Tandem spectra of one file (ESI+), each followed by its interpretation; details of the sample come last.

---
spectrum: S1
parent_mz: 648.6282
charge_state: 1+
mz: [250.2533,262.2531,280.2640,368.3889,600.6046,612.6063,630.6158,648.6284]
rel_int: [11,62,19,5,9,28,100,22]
Ion formula C42H82NO3+; adduct and structure open. Class: Sphingolipids. (p = 1.00). It comes off at 8.6 min.
Peaks: 648.6284 = precursor | 630.6158 = C42H80NO2+ | 612.6063 = C42H78NO+ | 368.3889 = C24H50NO+ | 280.2640 = C18H34NO+ | 262.2531 = C18H32N+ | 250.2533 = C17H32N+

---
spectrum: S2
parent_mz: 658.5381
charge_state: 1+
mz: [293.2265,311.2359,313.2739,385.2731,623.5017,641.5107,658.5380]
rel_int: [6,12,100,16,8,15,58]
DG 16:0_22:6, C41H68O5, [M+NH4]+; diacylglycerol by its class-specific fragments. Chain lengths come from the fragments; sn-positions and double-bond positions are open. It comes off at 7.5 min.
Peaks: 658.5380 = precursor | 623.5017 = C41H67O4+ | 385.2731 = C25H37O3+ | 313.2739 = C19H37O3+ | 311.2359 = C22H31O+ | 293.2265 = C22H29+

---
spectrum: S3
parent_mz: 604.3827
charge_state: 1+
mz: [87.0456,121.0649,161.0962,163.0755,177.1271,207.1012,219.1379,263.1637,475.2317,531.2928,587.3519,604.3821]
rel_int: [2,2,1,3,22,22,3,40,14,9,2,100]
[M+NH4]+ of C34H50O8: Cc1cc(CCC(=O)OCCOCCOCCOC(=O)CCc2cc(C)c(O)c(C(C)(C)C)c2)cc(C(C)(C)C)c1O, or an isomer much like it. Class: Benzene and substituted derivatives. (p = 0.96). It comes off at 19.0 min.
Candidates for C34H50O8 [M+NH4]+, with the chance of each: 42% Cc1cc(CCC(=O)OCCOCCOCCOC(=O)CCc2cc(C)c(O)c(C(C)(C)C)c2)cc(C(C)(C)C)c1O | 5% Cc1cc(O)c(C(C)(C)C)cc1CCC(=O)OCCOCCOCCOC(=O)CCc1cc(C(C)(C)C)c(O)cc1C | 53% none of these
Peaks: 604.3821 = precursor | 531.2928 = C30H43O8+ | 475.2317 = C26H35O8+ | 263.1637 = C16H23O3+ | 219.1379 = C14H19O2+ | 207.1012 = C12H15O3+ | 177.1271 = C12H17O+ | 163.0755 = C10H11O2+ | 121.0649 = C8H9O+ | 87.0456 = C4H7O2+

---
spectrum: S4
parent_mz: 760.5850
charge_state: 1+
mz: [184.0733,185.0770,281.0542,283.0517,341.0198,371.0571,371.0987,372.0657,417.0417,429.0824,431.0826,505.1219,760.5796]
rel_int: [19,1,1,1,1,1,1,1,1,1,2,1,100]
PC 34:1, C42H82NO8P, [M+H]+; phosphatidylcholine by its class-specific fragments. It comes off at 12.5 min.
Peaks: 760.5796 = precursor | 184.0733 = C5H15NO4P+

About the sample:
Source: Mus musculus
Sample: method: positive ion mode; genotype: db/db diabetic; health: diabetic; material: Kidney
Data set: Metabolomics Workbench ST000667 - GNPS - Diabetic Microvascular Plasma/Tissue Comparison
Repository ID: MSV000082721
